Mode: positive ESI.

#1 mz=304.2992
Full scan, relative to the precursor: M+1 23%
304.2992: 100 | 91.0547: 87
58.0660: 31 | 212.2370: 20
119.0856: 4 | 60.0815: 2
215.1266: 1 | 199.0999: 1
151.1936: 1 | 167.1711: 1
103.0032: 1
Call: [M]+ of C21H38N: Benzododecinium, CCCCCCCCCCCC[N+](C)(C)Cc1ccccc1, or an isomer much like it. Likely class: Benzene and substituted derivatives. Confidence 0.97. Eluted at 948 s. Energy setting: 40.
Candidates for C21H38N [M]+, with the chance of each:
  Benzododecinium, CCCCCCCCCCCC[N+](C)(C)Cc1ccccc1: 0.97
  something else: 0.03
Peak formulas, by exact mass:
  58.0660 = C3H8N+
  91.0547 = C7H7+
  119.0856 = C9H11+ loss of C12H27N
  212.2370 = C14H30N+ loss of C7H8
  304.2992 = C21H38N+ precursor

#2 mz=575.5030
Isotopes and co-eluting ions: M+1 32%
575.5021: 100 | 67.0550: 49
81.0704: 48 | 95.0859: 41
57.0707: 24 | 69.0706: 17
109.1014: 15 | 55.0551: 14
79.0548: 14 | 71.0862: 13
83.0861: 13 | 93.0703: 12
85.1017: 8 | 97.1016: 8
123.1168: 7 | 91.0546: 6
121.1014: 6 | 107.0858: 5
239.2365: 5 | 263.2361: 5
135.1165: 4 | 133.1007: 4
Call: Composition C37H67O4+; not identified further. Likely class: Glycerolipids. Confidence 1.00. Eluted at 927 s. Energy setting: 40.
Peak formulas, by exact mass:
  55.0551 = C4H7+
  57.0707 = C4H9+
  67.0550 = C5H7+
  69.0706 = C5H9+
  71.0862 = C5H11+
  79.0548 = C6H7+
  81.0704 = C6H9+
  83.0861 = C6H11+
  85.1017 = C6H13+
  91.0546 = C7H7+
  93.0703 = C7H9+
  95.0859 = C7H11+
  97.1016 = C7H13+
  107.0858 = C8H11+
  109.1014 = C8H13+
  121.1014 = C9H13+
  123.1168 = C9H15+
  133.1007 = C10H13+
  135.1165 = C10H15+
  239.2365 = C16H31O+
  263.2361 = C18H31O+
  575.5021 = C37H67O4+ precursor

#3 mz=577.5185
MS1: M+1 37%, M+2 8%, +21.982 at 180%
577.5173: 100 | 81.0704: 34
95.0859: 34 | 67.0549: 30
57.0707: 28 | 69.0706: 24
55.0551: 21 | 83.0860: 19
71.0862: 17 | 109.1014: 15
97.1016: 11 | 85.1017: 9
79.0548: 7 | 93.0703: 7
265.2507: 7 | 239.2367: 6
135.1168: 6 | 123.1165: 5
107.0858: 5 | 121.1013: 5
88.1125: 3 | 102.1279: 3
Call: Composition C37H69O4+; not identified further. Likely class: Glycerolipids. Confidence 1.00. Eluted at 944 s. Energy setting: 40.
Peak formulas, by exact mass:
  55.0551 = C4H7+
  57.0707 = C4H9+
  67.0549 = C5H7+
  69.0706 = C5H9+
  71.0862 = C5H11+
  79.0548 = C6H7+
  81.0704 = C6H9+
  83.0860 = C6H11+
  85.1017 = C6H13+
  93.0703 = C7H9+
  95.0859 = C7H11+
  97.1016 = C7H13+
  107.0858 = C8H11+
  109.1014 = C8H13+
  121.1013 = C9H13+
  123.1165 = C9H15+
  135.1168 = C10H15+
  239.2367 = C16H31O+
  577.5173 = C37H69O4+ precursor

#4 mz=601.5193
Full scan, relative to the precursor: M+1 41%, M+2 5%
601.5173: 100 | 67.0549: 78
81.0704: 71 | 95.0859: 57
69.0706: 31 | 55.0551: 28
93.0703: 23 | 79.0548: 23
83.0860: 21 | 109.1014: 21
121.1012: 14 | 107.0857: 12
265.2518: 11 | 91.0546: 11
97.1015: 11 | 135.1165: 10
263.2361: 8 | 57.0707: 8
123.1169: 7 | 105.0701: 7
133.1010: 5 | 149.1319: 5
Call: Ion C39H69O4+, likely [M+H-H2O]+ of C39H70O5; structure open. Likely class: Glycerolipids. Confidence 0.91. Eluted at 943 s. Energy setting: 40.
Peak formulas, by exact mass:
  55.0551 = C4H7+
  57.0707 = C4H9+
  67.0549 = C5H7+
  69.0706 = C5H9+
  79.0548 = C6H7+
  81.0704 = C6H9+
  83.0860 = C6H11+
  91.0546 = C7H7+
  93.0703 = C7H9+
  95.0859 = C7H11+
  97.1015 = C7H13+
  105.0701 = C8H9+
  107.0857 = C8H11+
  109.1014 = C8H13+
  121.1012 = C9H13+
  123.1169 = C9H15+
  133.1010 = C10H13+
  135.1165 = C10H15+
  265.2518 = C18H33O+
  601.5173 = C39H69O4+ precursor

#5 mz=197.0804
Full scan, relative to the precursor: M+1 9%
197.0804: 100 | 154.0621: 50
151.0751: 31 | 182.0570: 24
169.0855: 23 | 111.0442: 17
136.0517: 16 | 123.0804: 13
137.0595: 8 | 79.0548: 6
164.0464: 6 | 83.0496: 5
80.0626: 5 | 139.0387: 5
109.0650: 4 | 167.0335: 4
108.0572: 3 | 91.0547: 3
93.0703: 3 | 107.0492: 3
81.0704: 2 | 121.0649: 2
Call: Composition C10H13O4+; not identified further. Confidence 1.00. Eluted at 923 s. Energy setting: 40.
Peak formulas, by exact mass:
  79.0548 = C6H7+ loss of C4H6O4
  81.0704 = C6H9+ loss of C4H4O4
  83.0496 = C5H7O+ loss of C5H6O3
  91.0547 = C7H7+ loss of C3H6O4
  93.0703 = C7H9+ loss of C3H4O4
  107.0492 = C7H7O+ loss of C3H6O3
  109.0650 = C7H9O+ loss of C3H4O3
  111.0442 = C6H7O2+ loss of C4H6O2
  121.0649 = C8H9O+ loss of C2H4O3
  123.0804 = C8H11O+ loss of C2H2O3
  136.0517 = C8H8O2+•
  137.0595 = C8H9O2+ loss of C2H4O2
  139.0387 = C7H7O3+ loss of C3H6O
  151.0751 = C9H11O2+ loss of CH2O2
  154.0621 = C8H10O3+•
  164.0464 = C9H8O3+•
  167.0335 = C8H7O4+ loss of C2H6
  169.0855 = C9H13O3+ loss of CO
  182.0570 = C9H10O4+•
  197.0804 = C10H13O4+ precursor

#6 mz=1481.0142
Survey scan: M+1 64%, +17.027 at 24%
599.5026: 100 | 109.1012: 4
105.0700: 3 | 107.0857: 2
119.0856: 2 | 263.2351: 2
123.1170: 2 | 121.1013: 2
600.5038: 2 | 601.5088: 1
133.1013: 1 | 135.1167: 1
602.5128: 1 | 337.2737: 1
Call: Unknown. Eluted at 901 s. Energy setting: 40.

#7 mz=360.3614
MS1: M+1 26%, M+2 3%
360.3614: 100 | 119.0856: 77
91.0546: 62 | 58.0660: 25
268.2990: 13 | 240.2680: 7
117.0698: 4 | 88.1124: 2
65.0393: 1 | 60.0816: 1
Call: Ion C25H46N+, likely [M]+ of C25H46N; structure open. Likely class: Benzene and substituted derivatives. Confidence 0.97. Eluted at 931 s. Energy setting: 40.
Candidates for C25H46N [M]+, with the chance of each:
  (4-ethylphenyl)methyl-dimethyl-tetradecylazanium, CCCCCCCCCCCCCC[N+](C)(C)Cc1ccc(CC)cc1: 0.49
  Cetalkonium, CCCCCCCCCCCCCCCC[N+](C)(C)Cc1ccccc1: 0.13
  something else: 0.38
Peak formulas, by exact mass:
  58.0660 = C3H8N+
  91.0546 = C7H7+
  117.0698 = C9H9+
  119.0856 = C9H11+
  240.2680 = C16H34N+ loss of C9H12
  360.3614 = C25H46N+ precursor

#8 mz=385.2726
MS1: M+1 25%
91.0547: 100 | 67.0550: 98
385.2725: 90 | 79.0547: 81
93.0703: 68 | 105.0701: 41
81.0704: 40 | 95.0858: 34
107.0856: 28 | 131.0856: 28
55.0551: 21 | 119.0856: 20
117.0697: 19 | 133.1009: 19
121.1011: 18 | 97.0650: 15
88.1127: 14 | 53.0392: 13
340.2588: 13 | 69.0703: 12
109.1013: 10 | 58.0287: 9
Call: Composition C25H37O3+; not identified further. Confidence 0.99. Eluted at 913 s. Energy setting: 40.
Peak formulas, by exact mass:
  53.0392 = C4H5+
  55.0551 = C4H7+
  67.0550 = C5H7+
  69.0703 = C5H9+
  79.0547 = C6H7+
  81.0704 = C6H9+
  91.0547 = C7H7+
  93.0703 = C7H9+
  95.0858 = C7H11+
  97.0650 = C6H9O+
  105.0701 = C8H9+
  107.0856 = C8H11+
  109.1013 = C8H13+
  117.0697 = C9H9+
  119.0856 = C9H11+
  121.1011 = C9H13+
  131.0856 = C10H11+
  133.1009 = C10H13+
  385.2725 = C25H37O3+ precursor

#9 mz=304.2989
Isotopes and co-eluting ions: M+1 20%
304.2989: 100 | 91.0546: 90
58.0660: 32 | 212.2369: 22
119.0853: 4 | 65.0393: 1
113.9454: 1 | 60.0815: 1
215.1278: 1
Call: [M]+ of C21H38N: Benzododecinium, CCCCCCCCCCCC[N+](C)(C)Cc1ccccc1, or an isomer much like it. Likely class: Benzene and substituted derivatives. Confidence 0.97. Eluted at 930 s. Energy setting: 40.
Candidates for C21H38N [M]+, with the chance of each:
  Benzododecinium, CCCCCCCCCCCC[N+](C)(C)Cc1ccccc1: 0.97
  something else: 0.03
Peak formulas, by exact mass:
  58.0660 = C3H8N+
  91.0546 = C7H7+
  119.0853 = C9H11+ loss of C12H27N
  212.2369 = C14H30N+ loss of C7H8
  304.2989 = C21H38N+ precursor

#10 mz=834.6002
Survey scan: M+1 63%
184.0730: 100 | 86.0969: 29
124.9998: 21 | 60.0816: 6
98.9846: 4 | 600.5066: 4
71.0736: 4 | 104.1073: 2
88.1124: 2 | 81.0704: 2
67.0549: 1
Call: Lipid: PC 40:6 (C48H84NO8P, [M+H]+). Only the total of carbons and double bonds is known. Eluted at 911 s. Energy setting: 40.
Peak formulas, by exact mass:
  60.0816 = C3H10N+
  86.0969 = C5H12N+
  98.9846 = H4O4P+
  124.9998 = C2H6O4P+
  184.0730 = C5H15NO4P+

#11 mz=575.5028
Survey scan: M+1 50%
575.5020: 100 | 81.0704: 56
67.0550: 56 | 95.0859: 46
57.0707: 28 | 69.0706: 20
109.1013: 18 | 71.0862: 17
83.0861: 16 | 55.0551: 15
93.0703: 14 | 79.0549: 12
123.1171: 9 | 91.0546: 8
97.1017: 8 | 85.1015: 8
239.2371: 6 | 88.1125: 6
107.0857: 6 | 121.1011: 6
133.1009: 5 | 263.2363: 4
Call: Ion C37H67O4+, likely [M+H-H2O]+ of C37H68O5; structure open. Likely class: Glycerolipids. Confidence 0.94. Eluted at 945 s. Energy setting: 40.
Peak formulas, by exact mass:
  55.0551 = C4H7+
  57.0707 = C4H9+
  67.0550 = C5H7+
  69.0706 = C5H9+
  71.0862 = C5H11+
  79.0549 = C6H7+
  81.0704 = C6H9+
  83.0861 = C6H11+
  85.1015 = C6H13+
  91.0546 = C7H7+
  93.0703 = C7H9+
  95.0859 = C7H11+
  97.1017 = C7H13+
  107.0857 = C8H11+
  109.1013 = C8H13+
  121.1011 = C9H13+
  123.1171 = C9H15+
  133.1009 = C10H13+
  239.2371 = C16H31O+
  263.2363 = C18H31O+
  575.5020 = C37H67O4+ precursor

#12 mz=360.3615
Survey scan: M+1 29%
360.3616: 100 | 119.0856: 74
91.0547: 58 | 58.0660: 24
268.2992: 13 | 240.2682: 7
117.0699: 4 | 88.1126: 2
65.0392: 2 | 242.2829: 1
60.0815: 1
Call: Composition C25H46N+; not identified further. Likely class: Benzene and substituted derivatives. Confidence 1.00. Eluted at 948 s. Energy setting: 40.
Peak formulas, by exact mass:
  58.0660 = C3H8N+
  91.0547 = C7H7+
  117.0699 = C9H9+
  119.0856 = C9H11+
  240.2682 = C16H34N+ loss of C9H12
  268.2992 = C18H38N+ loss of C7H8
  360.3616 = C25H46N+ precursor

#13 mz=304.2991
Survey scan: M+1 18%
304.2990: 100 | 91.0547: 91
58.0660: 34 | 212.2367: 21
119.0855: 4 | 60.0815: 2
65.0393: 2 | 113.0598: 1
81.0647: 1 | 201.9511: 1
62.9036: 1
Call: [M]+ of C21H38N: Benzododecinium, CCCCCCCCCCCC[N+](C)(C)Cc1ccccc1, or an isomer much like it. Likely class: Benzene and substituted derivatives. Confidence 0.97. Eluted at 911 s. Energy setting: 40.
Candidates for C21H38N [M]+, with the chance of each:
  Benzododecinium, CCCCCCCCCCCC[N+](C)(C)Cc1ccccc1: 0.97
  something else: 0.03
Peak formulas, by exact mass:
  58.0660 = C3H8N+
  91.0547 = C7H7+
  119.0855 = C9H11+ loss of C12H27N
  212.2367 = C14H30N+ loss of C7H8
  304.2990 = C21H38N+ precursor

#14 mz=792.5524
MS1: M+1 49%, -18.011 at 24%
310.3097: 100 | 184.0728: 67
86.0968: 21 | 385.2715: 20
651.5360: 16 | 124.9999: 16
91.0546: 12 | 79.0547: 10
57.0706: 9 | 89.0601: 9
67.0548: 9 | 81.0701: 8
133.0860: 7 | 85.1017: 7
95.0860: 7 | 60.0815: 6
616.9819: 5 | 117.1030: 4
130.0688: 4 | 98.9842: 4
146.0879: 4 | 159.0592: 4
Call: Composition C45H79NO8P+; not identified further. Likely class: Glycerophospholipids. Confidence 0.99. Eluted at 899 s. Energy setting: 40.
Peak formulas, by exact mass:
  57.0706 = C4H9+
  60.0815 = C3H10N+
  67.0548 = C5H7+
  79.0547 = C6H7+
  81.0701 = C6H9+
  85.1017 = C6H13+
  86.0968 = C5H12N+
  91.0546 = C7H7+
  95.0860 = C7H11+
  98.9842 = H4O4P+
  124.9999 = C2H6O4P+
  184.0728 = C5H15NO4P+
  310.3097 = C20H40NO+
  385.2715 = C18H42O6P+
  651.5360 = C43H71O4+ loss of C2H8NO4P

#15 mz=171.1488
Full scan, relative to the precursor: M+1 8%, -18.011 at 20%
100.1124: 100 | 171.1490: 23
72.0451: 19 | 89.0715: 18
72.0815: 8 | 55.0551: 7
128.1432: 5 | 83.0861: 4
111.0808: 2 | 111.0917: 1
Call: Ion C9H19N2O+, likely [M+H]+ of C9H18N2O; structure open. Confidence 0.89. Eluted at 912 s. Energy setting: 40.
Peak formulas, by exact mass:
  55.0551 = C4H7+ loss of C5H12N2O
  72.0451 = C3H6NO+ loss of C6H13N
  72.0815 = C4H10N+ loss of C5H9NO
  83.0861 = C6H11+ loss of C3H8N2O
  89.0715 = C3H9N2O+ loss of C6H10
  100.1124 = C6H14N+ loss of C3H5NO
  128.1432 = C8H18N+ loss of HNCO
  171.1490 = C9H19N2O+ precursor

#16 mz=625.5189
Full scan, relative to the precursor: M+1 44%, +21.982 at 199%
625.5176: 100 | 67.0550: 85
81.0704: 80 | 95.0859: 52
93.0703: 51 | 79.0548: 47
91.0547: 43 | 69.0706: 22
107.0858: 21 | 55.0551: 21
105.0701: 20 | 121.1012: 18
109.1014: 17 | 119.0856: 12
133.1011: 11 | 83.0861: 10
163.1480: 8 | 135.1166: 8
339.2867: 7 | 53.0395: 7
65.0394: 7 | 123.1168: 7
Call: Composition C41H69O4+; not identified further. Likely class: Glycerolipids. Confidence 0.99. Eluted at 910 s. Energy setting: 40.
Peak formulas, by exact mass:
  53.0395 = C4H5+
  55.0551 = C4H7+
  65.0394 = C5H5+
  67.0550 = C5H7+
  69.0706 = C5H9+
  79.0548 = C6H7+
  81.0704 = C6H9+
  83.0861 = C6H11+
  91.0547 = C7H7+
  93.0703 = C7H9+
  95.0859 = C7H11+
  105.0701 = C8H9+
  107.0858 = C8H11+
  109.1014 = C8H13+
  119.0856 = C9H11+
  121.1012 = C9H13+
  123.1168 = C9H15+
  133.1011 = C10H13+
  135.1166 = C10H15+
  163.1480 = C12H19+
  625.5176 = C41H69O4+ precursor

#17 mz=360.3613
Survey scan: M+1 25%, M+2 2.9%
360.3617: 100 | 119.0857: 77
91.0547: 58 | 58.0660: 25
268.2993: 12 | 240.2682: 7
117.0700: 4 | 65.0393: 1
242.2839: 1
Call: Ion C25H46N+, likely [M]+ of C25H46N; structure open. Likely class: Benzene and substituted derivatives. Confidence 0.97. Eluted at 914 s. Energy setting: 40.
Candidates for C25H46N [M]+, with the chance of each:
  (4-ethylphenyl)methyl-dimethyl-tetradecylazanium, CCCCCCCCCCCCCC[N+](C)(C)Cc1ccc(CC)cc1: 0.49
  Cetalkonium, CCCCCCCCCCCCCCCC[N+](C)(C)Cc1ccccc1: 0.13
  something else: 0.38
Peak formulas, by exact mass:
  58.0660 = C3H8N+
  91.0547 = C7H7+
  117.0700 = C9H9+
  119.0857 = C9H11+
  240.2682 = C16H34N+ loss of C9H12
  268.2993 = C18H38N+ loss of C7H8
  360.3617 = C25H46N+ precursor

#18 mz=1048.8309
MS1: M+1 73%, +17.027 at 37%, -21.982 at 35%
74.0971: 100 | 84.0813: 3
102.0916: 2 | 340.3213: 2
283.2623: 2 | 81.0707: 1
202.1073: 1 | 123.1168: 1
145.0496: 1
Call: Unassigned. Eluted at 906 s. Energy setting: 40.

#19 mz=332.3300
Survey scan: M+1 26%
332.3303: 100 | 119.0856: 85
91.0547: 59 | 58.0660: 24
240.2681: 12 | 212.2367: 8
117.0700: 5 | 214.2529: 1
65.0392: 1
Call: Best ion formula, uncertain: C23H42N+. Confidence 0.79. Eluted at 904 s. Energy setting: 40.
Peak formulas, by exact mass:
  58.0660 = C3H8N+
  91.0547 = C7H7+
  117.0700 = C9H9+
  119.0856 = C9H11+
  212.2367 = C14H30N+ loss of C9H12
  240.2681 = C16H34N+ loss of C7H8
  332.3303 = C23H42N+ precursor

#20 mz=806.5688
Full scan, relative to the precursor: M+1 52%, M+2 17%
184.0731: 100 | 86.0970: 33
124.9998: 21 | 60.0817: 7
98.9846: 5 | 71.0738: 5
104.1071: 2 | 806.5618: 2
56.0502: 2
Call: phosphatidylcholine; PC 38:6; C46H80NO8P; [M+H]+. Eluted at 905 s. Energy setting: 40.
Peak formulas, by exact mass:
  60.0817 = C3H10N+
  86.0970 = C5H12N+
  98.9846 = H4O4P+
  124.9998 = C2H6O4P+
  184.0731 = C5H15NO4P+

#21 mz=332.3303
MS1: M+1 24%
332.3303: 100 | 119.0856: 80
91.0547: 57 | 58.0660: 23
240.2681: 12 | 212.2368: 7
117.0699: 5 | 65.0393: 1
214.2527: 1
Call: Best ion formula, uncertain: C23H42N+. Confidence 0.79. Eluted at 921 s. Energy setting: 40.
Peak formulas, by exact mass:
  58.0660 = C3H8N+
  91.0547 = C7H7+
  117.0699 = C9H9+
  119.0856 = C9H11+
  212.2368 = C14H30N+ loss of C9H12
  240.2681 = C16H34N+ loss of C7H8
  332.3303 = C23H42N+ precursor

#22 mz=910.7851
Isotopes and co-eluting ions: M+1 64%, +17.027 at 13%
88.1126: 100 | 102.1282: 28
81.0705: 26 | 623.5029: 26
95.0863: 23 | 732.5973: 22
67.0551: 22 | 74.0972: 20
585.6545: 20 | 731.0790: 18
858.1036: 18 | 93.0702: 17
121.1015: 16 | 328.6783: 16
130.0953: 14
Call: Composition C58H104NO6+; not identified further. Likely class: Glycerolipids. Confidence 0.94. Eluted at 917 s. Energy setting: 40.
Peak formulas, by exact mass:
  67.0551 = C5H7+
  81.0705 = C6H9+
  93.0702 = C7H9+
  95.0863 = C7H11+
  121.1015 = C9H13+
  623.5029 = C41H67O4+

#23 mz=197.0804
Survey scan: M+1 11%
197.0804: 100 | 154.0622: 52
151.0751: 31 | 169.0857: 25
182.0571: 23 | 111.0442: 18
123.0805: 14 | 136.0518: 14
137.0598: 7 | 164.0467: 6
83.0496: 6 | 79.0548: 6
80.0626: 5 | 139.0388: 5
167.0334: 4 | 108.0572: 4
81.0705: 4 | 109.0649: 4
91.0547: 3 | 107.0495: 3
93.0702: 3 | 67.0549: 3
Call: Composition C10H13O4+; not identified further. Confidence 1.00. Eluted at 904 s. Energy setting: 40.
Peak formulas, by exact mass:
  67.0549 = C5H7+ loss of C5H6O4
  79.0548 = C6H7+ loss of C4H6O4
  81.0705 = C6H9+ loss of C4H4O4
  83.0496 = C5H7O+ loss of C5H6O3
  91.0547 = C7H7+ loss of C3H6O4
  93.0702 = C7H9+ loss of C3H4O4
  107.0495 = C7H7O+ loss of C3H6O3
  109.0649 = C7H9O+ loss of C3H4O3
  111.0442 = C6H7O2+ loss of C4H6O2
  123.0805 = C8H11O+ loss of C2H2O3
  136.0518 = C8H8O2+•
  137.0598 = C8H9O2+ loss of C2H4O2
  139.0388 = C7H7O3+ loss of C3H6O
  151.0751 = C9H11O2+ loss of CH2O2
  154.0622 = C8H10O3+•
  164.0467 = C9H8O3+•
  167.0334 = C8H7O4+ loss of C2H6
  169.0857 = C9H13O3+ loss of CO
  182.0571 = C9H10O4+•
  197.0804 = C10H13O4+ precursor

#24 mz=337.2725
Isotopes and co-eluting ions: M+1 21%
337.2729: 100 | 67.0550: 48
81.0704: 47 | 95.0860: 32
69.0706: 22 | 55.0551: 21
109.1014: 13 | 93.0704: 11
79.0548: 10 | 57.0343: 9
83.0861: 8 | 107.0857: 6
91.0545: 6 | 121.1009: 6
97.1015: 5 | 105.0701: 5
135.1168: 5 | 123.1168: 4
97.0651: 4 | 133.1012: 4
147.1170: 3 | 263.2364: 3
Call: [M+H-H2O]+ of MG 18:2, C21H38O4. Confidence 0.91. Eluted at 915 s. Energy setting: 40.
Peak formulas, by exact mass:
  55.0551 = C4H7+
  57.0343 = C3H5O+
  67.0550 = C5H7+
  69.0706 = C5H9+
  79.0548 = C6H7+
  81.0704 = C6H9+
  83.0861 = C6H11+
  91.0545 = C7H7+
  93.0704 = C7H9+
  95.0860 = C7H11+
  97.0651 = C6H9O+
  97.1015 = C7H13+
  105.0701 = C8H9+
  107.0857 = C8H11+
  109.1014 = C8H13+
  121.1009 = C9H13+
  123.1168 = C9H15+
  133.1012 = C10H13+
  135.1168 = C10H15+
  147.1170 = C11H15+ loss of C10H22O3
  263.2364 = C18H31O+ loss of C3H6O2
  337.2729 = C21H37O3+ precursor

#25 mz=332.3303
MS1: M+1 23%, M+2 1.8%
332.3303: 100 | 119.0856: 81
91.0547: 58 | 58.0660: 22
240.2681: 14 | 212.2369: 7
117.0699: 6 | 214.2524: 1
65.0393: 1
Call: Best ion formula, uncertain: C23H42N+. Confidence 0.79. Eluted at 937 s. Energy setting: 40.
Candidates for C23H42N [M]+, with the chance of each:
  dodecyl-[(4-ethylphenyl)methyl]-dimethylazanium, CCCCCCCCCCCC[N+](C)(C)Cc1ccc(CC)cc1: 0.27
  Benzyl-dimethyl-tetradecylammonium, CCCCCCCCCCCCCC[N+](C)(C)Cc1ccccc1: 0.08
  dodecyl-dimethyl-(1-phenylpropan-2-yl)azanium, CCCCCCCCCCCC[N+](C)(C)C(C)Cc1ccccc1: 0.06
  something else: 0.59
Peak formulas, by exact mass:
  58.0660 = C3H8N+
  91.0547 = C7H7+
  117.0699 = C9H9+
  119.0856 = C9H11+
  212.2369 = C14H30N+ loss of C9H12
  240.2681 = C16H34N+ loss of C7H8
  332.3303 = C23H42N+ precursor

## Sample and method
Source: Mus musculus
Acquired on: Thermo Q Exactive Plus Orbitrap
Material: heart
Time: 3 days post-surgery
Method: positive ion mode, reversed phase C18
Treatment: sham surgery (control)
Genotype: Fgf21 floxed control (wild type)
Sample: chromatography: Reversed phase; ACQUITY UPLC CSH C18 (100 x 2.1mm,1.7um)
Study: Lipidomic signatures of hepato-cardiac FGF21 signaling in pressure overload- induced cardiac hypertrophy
